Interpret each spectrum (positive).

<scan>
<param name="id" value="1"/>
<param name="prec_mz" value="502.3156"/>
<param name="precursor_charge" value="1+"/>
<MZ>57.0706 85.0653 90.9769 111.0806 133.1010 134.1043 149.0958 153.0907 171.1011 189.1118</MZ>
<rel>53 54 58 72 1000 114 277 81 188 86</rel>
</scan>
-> C29H40O6, [M+NH4]+: CCCc1ccc(C2OC(C(O)CO)C3OC(c4ccc(CCC)cc4)OC(CCC)C3O2)cc1 or an isomer (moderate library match). (Benzene and substituted derivatives). Elutes at 6.2 min.
Annotated peaks: 189.1118 C9H17O4+; 171.1011 C9H15O3+; 153.0907 C9H13O2+; 149.0958 C10H13O+; 133.1010 C10H13+; 85.0653 C5H9O+

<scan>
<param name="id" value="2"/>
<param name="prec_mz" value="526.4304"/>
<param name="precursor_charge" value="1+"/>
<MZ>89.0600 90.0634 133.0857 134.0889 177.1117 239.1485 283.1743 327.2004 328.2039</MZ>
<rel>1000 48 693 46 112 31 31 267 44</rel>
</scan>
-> C27H60NO8+; most likely C27H56O8 as [M+NH4]+. No structure assigned. Likely class: Organooxygen compounds. Elutes at 6.2 min.
Candidates for C27H56O8 [M+NH4]+, with the chance of each: 0.19 CCCCCCCCCCCCCOCCOCCOCCOCCOCCOCCOCCO; 0.10 CCCCCCCCCCCC(C)OCCOCCOCCOCCOCCOCCOCCO (in silico); 0.71 other
Annotated peaks: 327.2004 C14H31O8+

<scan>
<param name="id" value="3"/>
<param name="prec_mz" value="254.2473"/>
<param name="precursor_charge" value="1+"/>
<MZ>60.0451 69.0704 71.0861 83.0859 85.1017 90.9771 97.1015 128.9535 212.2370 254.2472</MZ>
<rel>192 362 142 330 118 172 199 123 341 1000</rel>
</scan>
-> Composition C16H32NO+; not identified further. Elutes at 5.8 min.
Candidates, with the chance of each: 0.12 N-[(Z)-tetradec-9-enyl]acetamide, CCCCC=CCCCCCCCCNC(C)=O as [M+H]+; 0.07 N-(3-hydroxytetradecan-2-yl)acetamide, CCCCCCCCCCCC(O)C(C)NC(C)=O as [M+H-H2O]+; 0.81 other
Annotated peaks: 254.2472 C16H32NO+ precursor; 212.2370 C14H30N+ loss of C2H2O; 97.1015 C7H13+; 85.1017 C6H13+; 83.0859 C6H11+; 71.0861 C5H11+; 69.0704 C5H9+; 60.0451 C2H6NO+

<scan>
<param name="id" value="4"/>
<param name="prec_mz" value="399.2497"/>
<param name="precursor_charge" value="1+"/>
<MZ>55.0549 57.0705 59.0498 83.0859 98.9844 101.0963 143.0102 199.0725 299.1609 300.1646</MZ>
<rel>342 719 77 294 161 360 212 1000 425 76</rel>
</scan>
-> C18H39O7P, seen as [M+H]+; assigned to Tri(butoxyethyl)phosphate, CCCCOCCOP(=O)(OCCOCCCC)OCCOCCCC. Likely class: Organic phosphoric acids and derivatives. Elutes at 5.5 min.
Candidates for C18H39O7P [M+H]+, with the chance of each: 0.97 Tri(butoxyethyl)phosphate, CCCCOCCOP(=O)(OCCOCCCC)OCCOCCCC; 0.03 other
Annotated peaks: 299.1609 C12H28O6P+ (*OP(=O)(OCCOCCCC)OCCOCCCC); 199.0725 C6H16O5P+; 143.0102 C2H8O5P+; 101.0963 C6H13O+ (*CCOCCCC); 98.9844 H4O4P+; 83.0859 C6H11+; 59.0498 C3H7O+; 57.0705 C4H9+ (*CCCC); 55.0549 C4H7+

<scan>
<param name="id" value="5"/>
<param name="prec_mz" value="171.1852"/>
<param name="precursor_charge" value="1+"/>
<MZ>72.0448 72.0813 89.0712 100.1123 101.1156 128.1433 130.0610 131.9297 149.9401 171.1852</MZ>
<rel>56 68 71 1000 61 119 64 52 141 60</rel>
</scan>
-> C10H23N2+; most likely C10H22N2 as [M+H]+. No structure assigned. Elutes at 7.4 min.
Annotated peaks: 171.1852 C10H23N2+ precursor; 128.1433 C8H18N+ loss of C2H5N; 100.1123 C6H14N+ loss of C4H9N; 72.0813 C4H10N+ loss of C6H13N

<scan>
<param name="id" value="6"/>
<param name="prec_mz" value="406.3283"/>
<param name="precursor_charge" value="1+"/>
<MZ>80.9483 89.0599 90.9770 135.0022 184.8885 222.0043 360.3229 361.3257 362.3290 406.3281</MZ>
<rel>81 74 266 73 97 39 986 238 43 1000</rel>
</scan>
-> C23H45NNaO3+; most likely C23H45NO3 as [M+Na]+. No structure assigned. Another ion of the same compound would help confirm this. Elutes at 7.0 min.
Annotated peaks: 406.3281 C23H45NNaO3+ precursor; 360.3229 C22H43NNaO+ loss of CH2O2

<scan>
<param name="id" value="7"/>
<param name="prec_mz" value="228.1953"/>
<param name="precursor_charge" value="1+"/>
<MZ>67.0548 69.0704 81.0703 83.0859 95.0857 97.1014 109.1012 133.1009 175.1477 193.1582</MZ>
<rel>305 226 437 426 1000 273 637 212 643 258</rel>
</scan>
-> Composition C13H26NO2+; not identified further. Likely class: Fatty Acyls. Elutes at 4.1 min.
Annotated peaks: 193.1582 C13H21O+ loss of H2O + NH3; 175.1477 C13H19+ loss of 2 H2O + NH3; 133.1009 C10H13+ loss of C3H13NO2; 109.1012 C8H13+; 97.1014 C7H13+; 95.0857 C7H11+; 83.0859 C6H11+; 81.0703 C6H9+; 69.0704 C5H9+; 67.0548 C5H7+

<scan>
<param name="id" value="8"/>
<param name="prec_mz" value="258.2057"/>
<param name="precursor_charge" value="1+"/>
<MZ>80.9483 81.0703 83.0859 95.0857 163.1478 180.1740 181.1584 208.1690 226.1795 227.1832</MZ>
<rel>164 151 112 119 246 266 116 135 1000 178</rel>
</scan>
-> C14H28NO3+; most likely C14H27NO3 as [M+H]+. No structure assigned. Likely class: Fatty Acyls. Elutes at 4.5 min.
Candidates for C14H27NO3 [M+H]+, with the chance of each: 0.09 COC(=O)CCCCCCCCCCCC(N)=O (in silico); 0.03 14-amino-14-oxotetradecanoic acid, NC(=O)CCCCCCCCCCCCC(=O)O (in silico); 0.88 other
Annotated peaks: 226.1795 C13H24NO2+ loss of CH4O; 208.1690 C13H22NO+ loss of CH6O2; 181.1584 C12H21O+ loss of C2H7NO2; 180.1740 C12H22N+ loss of C2H6O3; 163.1478 C12H19+ loss of C2H9NO3; 95.0857 C7H11+; 83.0859 C6H11+; 81.0703 C6H9+

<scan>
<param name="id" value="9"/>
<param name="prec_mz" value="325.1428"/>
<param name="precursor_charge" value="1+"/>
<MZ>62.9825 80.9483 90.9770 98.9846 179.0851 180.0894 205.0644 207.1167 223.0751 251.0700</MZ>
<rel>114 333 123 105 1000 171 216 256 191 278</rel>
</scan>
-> C20H21O4+; most likely C20H20O4 as [M+H]+. No structure assigned. Elutes at 5.4 min.
Annotated peaks: 251.0700 C16H11O3+ loss of C4H10O; 223.0751 C15H11O2+; 207.1167 C16H15+; 205.0644 C15H9O+; 179.0851 C14H11+

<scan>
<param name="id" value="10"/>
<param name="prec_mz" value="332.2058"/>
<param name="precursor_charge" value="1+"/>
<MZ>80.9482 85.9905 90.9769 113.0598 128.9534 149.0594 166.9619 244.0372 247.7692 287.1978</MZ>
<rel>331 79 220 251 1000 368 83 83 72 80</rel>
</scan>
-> Unknown. Elutes at 4.3 min.

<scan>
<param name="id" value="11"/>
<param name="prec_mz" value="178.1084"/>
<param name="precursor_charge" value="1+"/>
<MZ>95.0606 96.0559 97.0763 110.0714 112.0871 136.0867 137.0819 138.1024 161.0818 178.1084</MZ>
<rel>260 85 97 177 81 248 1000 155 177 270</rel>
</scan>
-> Composition C8H12N5+; not identified further. Elutes at 7.6 min.
Annotated peaks: 178.1084 C8H12N5+ precursor; 161.0818 C8H9N4+ loss of NH3; 138.1024 C7H12N3+ loss of CN2; 137.0819 C6H9N4+ loss of C2H3N; 136.0867 C7H10N3+ loss of CH2N2; 112.0871 C5H10N3+ loss of C3H2N2; 110.0714 C5H8N3+ loss of C3H4N2; 97.0763 C5H9N2+ loss of C3H3N3; 96.0559 C4H6N3+ loss of C4H6N2; 95.0606 C5H7N2+ loss of C3H5N3

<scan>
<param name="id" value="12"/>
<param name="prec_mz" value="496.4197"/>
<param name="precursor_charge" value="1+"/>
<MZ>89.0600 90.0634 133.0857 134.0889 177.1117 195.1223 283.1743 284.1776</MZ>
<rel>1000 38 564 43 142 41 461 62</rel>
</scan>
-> C26H58NO7+; most likely C26H54O7 as [M+NH4]+. No structure assigned. Likely class: Organooxygen compounds. Elutes at 6.5 min.
Candidates for C26H54O7 [M+NH4]+, with the chance of each: 0.30 3,6,9,12,15,18-Hexaoxadotriacontan-1-ol, CCCCCCCCCCCCCCOCCOCCOCCOCCOCCOCCO; 0.07 CCCCCCCCCCCCC(C)OCCOCCOCCOCCOCCOCCO (in silico); 0.63 other
Annotated peaks: 283.1743 C12H27O7+; 195.1223 C8H19O5+

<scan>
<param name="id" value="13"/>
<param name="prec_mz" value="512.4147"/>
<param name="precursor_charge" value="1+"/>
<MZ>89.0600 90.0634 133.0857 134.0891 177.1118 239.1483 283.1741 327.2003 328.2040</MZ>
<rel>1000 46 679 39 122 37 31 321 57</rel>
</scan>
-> C26H58NO8+; most likely C26H54O8 as [M+NH4]+. No structure assigned. Likely class: Organooxygen compounds. Elutes at 5.9 min.
Candidates for C26H54O8 [M+NH4]+, with the chance of each: 0.30 Dodecylheptaglycol, CCCCCCCCCCCCOCCOCCOCCOCCOCCOCCOCCO; 0.05 CCCCCCCCCCC(C)OCCOCCOCCOCCOCCOCCOCCO (in silico); 0.65 other
Annotated peaks: 327.2003 C14H31O8+; 177.1118 C8H17O4+; 133.0857 C6H13O3+; 89.0600 C4H9O2+

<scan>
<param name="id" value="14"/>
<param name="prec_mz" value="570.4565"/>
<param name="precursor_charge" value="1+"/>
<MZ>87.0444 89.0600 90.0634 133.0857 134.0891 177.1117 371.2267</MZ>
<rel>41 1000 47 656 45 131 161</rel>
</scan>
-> C29H64NO9+; most likely C29H60O9 as [M+NH4]+. No structure assigned. Likely class: Organooxygen compounds. Elutes at 6.1 min.
Candidates for C29H60O9 [M+NH4]+, with the chance of each: 0.26 CCCCCCCCCCCC(C)OCCOCCOCCOCCOCCOCCOCCOCCO; 0.14 CCCCCCCCCCCCCOCCOCCOCCOCCOCCOCCOCCOCCO; 0.04 CCCCCCCCCCC(CC)OCCOCCOCCOCCOCCOCCOCCOCCO (in silico); 0.03 CCCCCCC(CCCCCC)OCCOCCOCCOCCOCCOCCOCCOCCO (in silico); 0.53 other
Annotated peaks: 371.2267 C16H35O9+; 177.1117 C8H17O4+; 133.0857 C6H13O3+; 89.0600 C4H9O2+; 87.0444 C4H7O2+

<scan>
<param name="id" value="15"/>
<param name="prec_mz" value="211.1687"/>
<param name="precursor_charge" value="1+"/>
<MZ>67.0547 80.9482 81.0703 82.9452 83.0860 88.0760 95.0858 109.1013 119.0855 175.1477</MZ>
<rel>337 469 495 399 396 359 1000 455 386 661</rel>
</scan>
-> Composition C13H23O2+; not identified further. Elutes at 4.2 min.
Annotated peaks: 175.1477 C13H19+ loss of 2 H2O; 109.1013 C8H13+; 95.0858 C7H11+; 83.0860 C6H11+; 81.0703 C6H9+; 67.0547 C5H7+

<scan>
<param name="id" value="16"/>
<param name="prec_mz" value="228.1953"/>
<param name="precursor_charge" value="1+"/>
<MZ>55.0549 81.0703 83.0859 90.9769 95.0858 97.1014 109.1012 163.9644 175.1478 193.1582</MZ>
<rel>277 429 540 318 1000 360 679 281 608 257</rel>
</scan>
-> Composition C13H26NO2+; not identified further. Likely class: Fatty Acyls. Elutes at 4.8 min.
Annotated peaks: 193.1582 C13H21O+ loss of H2O + NH3; 175.1478 C13H19+ loss of 2 H2O + NH3; 109.1012 C8H13+; 97.1014 C7H13+; 95.0858 C7H11+; 83.0859 C6H11+; 81.0703 C6H9+; 55.0549 C4H7+

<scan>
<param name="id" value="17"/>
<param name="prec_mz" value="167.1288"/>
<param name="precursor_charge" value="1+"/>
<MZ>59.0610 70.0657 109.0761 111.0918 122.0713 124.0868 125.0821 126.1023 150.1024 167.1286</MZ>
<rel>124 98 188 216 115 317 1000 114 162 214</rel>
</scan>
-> Composition C8H15N4+; not identified further. Elutes at 7.4 min.
Annotated peaks: 167.1286 C8H15N4+ precursor; 150.1024 C8H12N3+ loss of NH3; 126.1023 C6H12N3+ loss of C2H3N; 125.0821 C5H9N4+ loss of C3H6; 124.0868 C6H10N3+ loss of C2H5N; 122.0713 C6H8N3+ loss of C2H7N; 111.0918 C6H11N2+ loss of C2H4N2; 109.0761 C6H9N2+ loss of C2H6N2; 70.0657 C4H8N+ loss of C4H7N3; 59.0610 C2H7N2+

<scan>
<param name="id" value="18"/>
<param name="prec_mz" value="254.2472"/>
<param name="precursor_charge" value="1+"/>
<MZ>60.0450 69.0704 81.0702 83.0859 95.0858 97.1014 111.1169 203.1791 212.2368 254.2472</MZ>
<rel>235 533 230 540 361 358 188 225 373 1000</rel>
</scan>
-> Composition C16H32NO+; not identified further. Elutes at 4.7 min.
Candidates, with the chance of each: 0.12 N-[(Z)-tetradec-9-enyl]acetamide, CCCCC=CCCCCCCCCNC(C)=O as [M+H]+; 0.07 N-(3-hydroxytetradecan-2-yl)acetamide, CCCCCCCCCCCC(O)C(C)NC(C)=O as [M+H-H2O]+; 0.81 other
Annotated peaks: 254.2472 C16H32NO+ precursor; 212.2368 C14H30N+ loss of C2H2O; 111.1169 C8H15+; 97.1014 C7H13+; 95.0858 C7H11+; 83.0859 C6H11+; 81.0702 C6H9+; 69.0704 C5H9+; 60.0450 C2H6NO+

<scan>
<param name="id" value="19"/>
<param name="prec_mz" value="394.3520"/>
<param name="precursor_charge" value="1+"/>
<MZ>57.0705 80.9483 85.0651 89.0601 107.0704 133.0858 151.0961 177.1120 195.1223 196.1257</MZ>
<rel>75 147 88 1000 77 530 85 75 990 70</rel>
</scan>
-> C21H48NO5+; most likely C21H44O5 as [M+NH4]+. No structure assigned. Likely class: Organooxygen compounds. Elutes at 6.2 min.
Candidates for C21H44O5 [M+NH4]+, with the chance of each: 0.13 2-[2-[2-(2-tridecoxyethoxy)ethoxy]ethoxy]ethanol, CCCCCCCCCCCCCOCCOCCOCCOCCO; 0.06 2-[2-[2-(2-tridecan-7-yloxyethoxy)ethoxy]ethoxy]ethanol, CCCCCCC(CCCCCC)OCCOCCOCCOCCO; 0.04 CCCCCCCCCCCC(C)OCCOCCOCCOCCO (in silico); 0.77 other
Annotated peaks: 195.1223 C8H19O5+; 151.0961 C6H15O4+; 107.0704 C4H11O3+; 85.0651 C5H9O+; 57.0705 C4H9+

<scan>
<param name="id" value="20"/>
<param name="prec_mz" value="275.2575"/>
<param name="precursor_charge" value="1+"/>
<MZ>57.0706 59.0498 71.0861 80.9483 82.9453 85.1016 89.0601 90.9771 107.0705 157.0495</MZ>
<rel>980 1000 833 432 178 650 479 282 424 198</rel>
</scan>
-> C16H35O3+; most likely C16H34O3 as [M+H]+. No structure assigned. Likely class: Organooxygen compounds. Elutes at 6.1 min.
Candidates for C16H34O3 [M+H]+, with the chance of each: 0.36 1-(1-decoxypropan-2-yloxy)propan-2-ol, CCCCCCCCCCOCC(C)OCC(C)O; 0.08 2-(2-dodecoxyethoxy)ethanol, CCCCCCCCCCCCOCCOCCO; 0.04 2-(2-decoxypropoxy)propan-1-ol, CCCCCCCCCCOC(C)COC(C)CO; 0.52 other
Annotated peaks: 107.0705 C4H11O3+; 85.1016 C6H13+; 71.0861 C5H11+; 59.0498 C3H7O+; 57.0706 C4H9+

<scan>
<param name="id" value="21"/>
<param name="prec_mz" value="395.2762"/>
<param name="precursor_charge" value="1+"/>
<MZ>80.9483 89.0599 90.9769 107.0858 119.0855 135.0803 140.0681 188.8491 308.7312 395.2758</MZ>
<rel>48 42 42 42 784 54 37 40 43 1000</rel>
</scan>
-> C21H40NaO5+; most likely C21H40O5 as [M+Na]+. No structure assigned. Another ion of the same compound would help confirm this. Elutes at 5.6 min.
Annotated peaks: 395.2758 C21H40NaO5+ precursor; 135.0803 C9H11O+; 119.0855 C9H11+; 107.0858 C8H11+

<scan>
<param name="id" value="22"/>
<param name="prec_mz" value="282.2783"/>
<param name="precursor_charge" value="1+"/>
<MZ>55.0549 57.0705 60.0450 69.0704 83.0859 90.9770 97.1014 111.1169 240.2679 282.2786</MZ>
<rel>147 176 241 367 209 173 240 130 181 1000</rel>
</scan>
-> Composition C18H36NO+; not identified further. Elutes at 5.6 min.
Candidates, with the chance of each: 0.08 CCCCCCC=CCCCCCCCCNC(C)=O as [M+H]+ (in silico); 0.04 N-[(2S,3R)-3-hydroxyhexadecan-2-yl]acetamide, CCCCCCCCCCCCCC(O)C(C)NC(C)=O as [M+H-H2O]+; 0.88 other
Annotated peaks: 282.2786 C18H36NO+ precursor; 240.2679 C16H34N+ loss of C2H2O; 111.1169 C8H15+; 97.1014 C7H13+; 83.0859 C6H11+; 69.0704 C5H9+; 60.0450 C2H6NO+; 57.0705 C4H9+; 55.0549 C4H7+

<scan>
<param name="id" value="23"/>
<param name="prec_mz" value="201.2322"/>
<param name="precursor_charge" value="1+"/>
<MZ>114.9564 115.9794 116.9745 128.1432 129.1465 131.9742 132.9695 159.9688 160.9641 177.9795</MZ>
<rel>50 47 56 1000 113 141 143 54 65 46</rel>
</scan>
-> C12H29N2+; most likely C12H28N2 as [M+H]+. No structure assigned. Likely class: Organonitrogen compounds. Elutes at 7.0 min.
Candidates for C12H28N2 [M+H]+, with the chance of each: 0.34 N,N,N',N'-tetraethylbutane-1,4-diamine, CCN(CC)CCCCN(CC)CC; 0.66 other
Annotated peaks: 128.1432 C8H18N+ loss of C4H11N

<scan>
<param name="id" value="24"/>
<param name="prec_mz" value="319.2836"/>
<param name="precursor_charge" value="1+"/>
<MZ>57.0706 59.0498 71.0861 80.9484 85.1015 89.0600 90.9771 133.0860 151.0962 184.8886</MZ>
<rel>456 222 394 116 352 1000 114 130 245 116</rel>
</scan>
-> [M+H]+, C18H38O4, CCCCCCCCCCCCOCCOCCOCCO, Triethylene Glycol Monododecyl Ether [level 2] The spectrum does not place double bonds or branches. Elutes at 6.0 min.
Annotated peaks: 151.0962 C6H15O4+; 85.1015 C6H13+; 71.0861 C5H11+; 59.0498 C3H7O+; 57.0706 C4H9+

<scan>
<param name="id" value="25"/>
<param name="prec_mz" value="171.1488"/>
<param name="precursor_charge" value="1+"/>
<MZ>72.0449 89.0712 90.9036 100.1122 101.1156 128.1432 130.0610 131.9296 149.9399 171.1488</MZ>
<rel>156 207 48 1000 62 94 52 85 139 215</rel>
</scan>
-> C9H19N2O+; most likely C9H18N2O as [M+H]+. No structure assigned. Elutes at 6.4 min.
Candidates for C9H18N2O [M+H]+, with the chance of each: 0.21 2-amino-N-cyclohexylpropanamide, CC(N)C(=O)NC1CCCCC1; 0.79 other
Annotated peaks: 171.1488 C9H19N2O+ precursor; 128.1432 C8H18N+ loss of HNCO; 100.1122 C6H14N+ loss of C3H5NO; 89.0712 C3H9N2O+ loss of C6H10; 72.0449 C3H6NO+ loss of C6H13N

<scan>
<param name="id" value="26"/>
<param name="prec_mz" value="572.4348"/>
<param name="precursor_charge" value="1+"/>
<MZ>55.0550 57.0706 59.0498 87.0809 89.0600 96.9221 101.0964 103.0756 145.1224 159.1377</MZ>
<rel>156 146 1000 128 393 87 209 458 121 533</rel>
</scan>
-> C28H62NO10+; most likely C28H58O10 as [M+NH4]+. No structure assigned. Likely class: Organooxygen compounds. Elutes at 4.9 min.
Annotated peaks: 159.1377 C9H19O2+; 145.1224 C8H17O2+; 103.0756 C5H11O2+; 101.0964 C6H13O+; 89.0600 C4H9O2+; 87.0809 C5H11O+; 59.0498 C3H7O+; 57.0706 C4H9+; 55.0550 C4H7+

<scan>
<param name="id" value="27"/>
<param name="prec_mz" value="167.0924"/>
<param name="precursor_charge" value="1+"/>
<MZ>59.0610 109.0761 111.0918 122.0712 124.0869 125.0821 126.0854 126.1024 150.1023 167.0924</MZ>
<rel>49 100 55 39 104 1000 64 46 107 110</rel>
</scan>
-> C7H11N4O+; most likely C7H10N4O as [M+H]+. No structure assigned. Likely class: Organonitrogen compounds. Elutes at 7.6 min.
Candidates for C7H10N4O [M+H]+, with the chance of each: 0.06 CC(=O)Nc1nc(C)nc(C)n1 (in silico); 0.05 CC(=O)Nc1nnc(C)c(C)n1 (in silico); 0.04 N-[6-(methylamino)pyrimidin-4-yl]acetamide, CNc1cc(NC(C)=O)ncn1; 0.85 other
Annotated peaks: 167.0924 C7H11N4O+ precursor; 125.0821 C5H9N4+ loss of C2H2O; 124.0869 C6H10N3+ loss of HNCO; 111.0918 C6H11N2+ loss of CN2O; 109.0761 C6H9N2+ loss of CH2N2O; 59.0610 C2H7N2+

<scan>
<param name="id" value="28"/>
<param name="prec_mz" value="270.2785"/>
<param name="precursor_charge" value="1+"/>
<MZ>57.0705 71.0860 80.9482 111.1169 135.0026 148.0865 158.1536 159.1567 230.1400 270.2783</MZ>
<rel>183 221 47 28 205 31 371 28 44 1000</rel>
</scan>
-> C17H36NO+; most likely C17H35NO as [M+H]+. No structure assigned. Elutes at 6.6 min.
Candidates for C17H35NO [M+H]+, with the chance of each: 0.24 N,N-bis(2-ethylhexyl)formamide, CCCCC(CC)CN(C=O)CC(CC)CCCC; 0.06 N-octylnonanamide, CCCCCCCCNC(=O)CCCCCCCC; 0.04 N,N-dioctylformamide, CCCCCCCCN(C=O)CCCCCCCC; 0.66 other
Annotated peaks: 270.2783 C17H36NO+ precursor; 158.1536 C9H20NO+; 111.1169 C8H15+; 71.0860 C5H11+; 57.0705 C4H9+

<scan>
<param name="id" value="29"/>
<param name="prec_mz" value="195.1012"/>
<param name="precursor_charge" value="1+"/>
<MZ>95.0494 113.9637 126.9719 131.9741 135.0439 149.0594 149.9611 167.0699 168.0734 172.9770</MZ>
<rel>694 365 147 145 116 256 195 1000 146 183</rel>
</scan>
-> C11H15O3+; most likely C11H14O3 as [M+H]+. No structure assigned. Elutes at 4.8 min.
Candidates for C11H14O3 [M+H]+, with the chance of each: 0.46 Ethyl 4-ethoxybenzoate, CCOC(=O)c1ccc(OCC)cc1; 0.54 other
Annotated peaks: 167.0699 C9H11O3+ loss of C2H4; 149.0594 C9H9O2+ loss of C2H6O; 135.0439 C8H7O2+ loss of C3H8O; 95.0494 C6H7O+

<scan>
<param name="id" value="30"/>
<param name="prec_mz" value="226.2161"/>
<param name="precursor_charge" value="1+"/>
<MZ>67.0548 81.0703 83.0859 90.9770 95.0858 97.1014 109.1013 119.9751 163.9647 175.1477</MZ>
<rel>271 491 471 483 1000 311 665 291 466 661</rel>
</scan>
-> Composition C14H28NO+; not identified further. Elutes at 6.9 min.
Annotated peaks: 109.1013 C8H13+; 97.1014 C7H13+; 95.0858 C7H11+; 83.0859 C6H11+; 81.0703 C6H9+; 67.0548 C5H7+

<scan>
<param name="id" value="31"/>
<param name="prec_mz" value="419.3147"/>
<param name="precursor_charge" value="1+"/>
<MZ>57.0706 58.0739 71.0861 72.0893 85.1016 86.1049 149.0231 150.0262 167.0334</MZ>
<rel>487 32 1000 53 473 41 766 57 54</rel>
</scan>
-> Unknown. Elutes at 7.6 min.

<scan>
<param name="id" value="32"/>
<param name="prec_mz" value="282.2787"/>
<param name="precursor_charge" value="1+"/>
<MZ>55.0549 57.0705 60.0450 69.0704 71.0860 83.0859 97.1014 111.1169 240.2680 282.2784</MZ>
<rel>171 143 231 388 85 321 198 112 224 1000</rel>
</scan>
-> Composition C18H36NO+; not identified further. Elutes at 5.1 min.
Candidates, with the chance of each: 0.44 N-[(E)-hexadec-2-enyl]acetamide, CCCCCCCCCCCCCC=CCNC(C)=O as [M+H]+; 0.08 N-[(2S,3R)-3-hydroxyhexadecan-2-yl]acetamide, CCCCCCCCCCCCCC(O)C(C)NC(C)=O as [M+H-H2O]+; 0.48 other
Annotated peaks: 282.2784 C18H36NO+ precursor; 240.2680 C16H34N+ loss of C2H2O; 111.1169 C8H15+; 97.1014 C7H13+; 83.0859 C6H11+; 71.0860 C5H11+; 69.0704 C5H9+; 60.0450 C2H6NO+; 57.0705 C4H9+; 55.0549 C4H7+

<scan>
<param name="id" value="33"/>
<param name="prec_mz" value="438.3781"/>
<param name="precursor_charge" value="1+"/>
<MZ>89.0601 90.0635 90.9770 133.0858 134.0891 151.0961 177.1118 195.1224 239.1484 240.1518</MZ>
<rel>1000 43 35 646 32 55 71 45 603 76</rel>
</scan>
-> C23H52NO6+; most likely C23H48O6 as [M+NH4]+. No structure assigned. Likely class: Organooxygen compounds. Elutes at 6.2 min.
Candidates for C23H48O6 [M+NH4]+, with the chance of each: 0.13 2-[2-[2-[2-(2-tridecoxyethoxy)ethoxy]ethoxy]ethoxy]ethanol, CCCCCCCCCCCCCOCCOCCOCCOCCOCCO; 0.08 CCCCCCCCCCCC(C)OCCOCCOCCOCCOCCO (in silico); 0.03 CCCCCCCC(CCCCC)OCCOCCOCCOCCOCCO; 0.76 other
Annotated peaks: 239.1484 C10H23O6+; 195.1224 C8H19O5+; 151.0961 C6H15O4+

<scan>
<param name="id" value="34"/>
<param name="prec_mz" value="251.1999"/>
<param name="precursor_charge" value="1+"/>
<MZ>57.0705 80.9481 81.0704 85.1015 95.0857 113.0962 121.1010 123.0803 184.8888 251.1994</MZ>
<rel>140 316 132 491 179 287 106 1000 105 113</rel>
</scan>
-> Composition C16H27O2+; not identified further. Elutes at 5.6 min.
Annotated peaks: 251.1994 C16H27O2+ precursor; 123.0803 C8H11O+; 121.1010 C9H13+; 113.0962 C7H13O+; 95.0857 C7H11+; 85.1015 C6H13+; 81.0704 C6H9+; 57.0705 C4H9+

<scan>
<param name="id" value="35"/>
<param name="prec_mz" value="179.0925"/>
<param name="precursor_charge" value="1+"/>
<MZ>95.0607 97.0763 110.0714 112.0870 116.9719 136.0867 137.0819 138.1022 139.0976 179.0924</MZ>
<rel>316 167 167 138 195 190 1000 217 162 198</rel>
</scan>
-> Composition C8H11N4O+; not identified further. Elutes at 7.6 min.
Annotated peaks: 179.0924 C8H11N4O+ precursor; 137.0819 C6H9N4+ loss of C2H2O; 136.0867 C7H10N3+ loss of HNCO; 112.0870 C5H10N3+ loss of C3HNO; 110.0714 C5H8N3+ loss of C3H3NO; 97.0763 C5H9N2+ loss of C3H2N2O; 95.0607 C5H7N2+ loss of C3H4N2O

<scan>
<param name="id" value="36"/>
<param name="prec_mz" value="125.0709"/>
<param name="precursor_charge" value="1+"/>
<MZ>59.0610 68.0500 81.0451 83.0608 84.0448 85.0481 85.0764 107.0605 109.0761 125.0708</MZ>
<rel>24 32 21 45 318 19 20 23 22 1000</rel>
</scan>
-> Composition C6H9N2O+; not identified further. Elutes at 7.3 min.
Annotated peaks: 125.0708 C6H9N2O+ precursor; 107.0605 C6H7N2+ loss of H2O; 84.0448 C4H6NO+ loss of C2H3N; 83.0608 C4H7N2+ loss of C2H2O; 81.0451 C4H5N2+ loss of C2H4O; 68.0500 C4H6N+ loss of C2H3NO; 59.0610 C2H7N2+ loss of C4H2O

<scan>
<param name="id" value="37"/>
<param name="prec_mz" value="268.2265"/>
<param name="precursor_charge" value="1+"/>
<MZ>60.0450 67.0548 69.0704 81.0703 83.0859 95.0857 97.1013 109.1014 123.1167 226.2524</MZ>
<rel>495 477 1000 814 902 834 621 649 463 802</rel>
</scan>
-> Composition C16H30NO2+; not identified further. Elutes at 4.8 min.
Annotated peaks: 123.1167 C9H15+; 109.1014 C8H13+; 97.1013 C7H13+; 95.0857 C7H11+; 83.0859 C6H11+; 81.0703 C6H9+; 69.0704 C5H9+; 67.0548 C5H7+; 60.0450 C2H6NO+

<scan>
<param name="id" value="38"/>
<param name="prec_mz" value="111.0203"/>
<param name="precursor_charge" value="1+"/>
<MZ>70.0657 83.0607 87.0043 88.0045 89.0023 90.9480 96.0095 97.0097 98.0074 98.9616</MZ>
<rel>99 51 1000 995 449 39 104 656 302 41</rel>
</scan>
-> Unassigned. Elutes at 6.9 min.

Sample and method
Sample origin: Homo sapiens
Mass spectrometer: Q Exactive
Study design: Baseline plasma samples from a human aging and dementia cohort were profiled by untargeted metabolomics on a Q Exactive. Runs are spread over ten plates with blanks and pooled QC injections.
This injection: material: blood plasma
Data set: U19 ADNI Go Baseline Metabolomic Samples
Tags: plasma
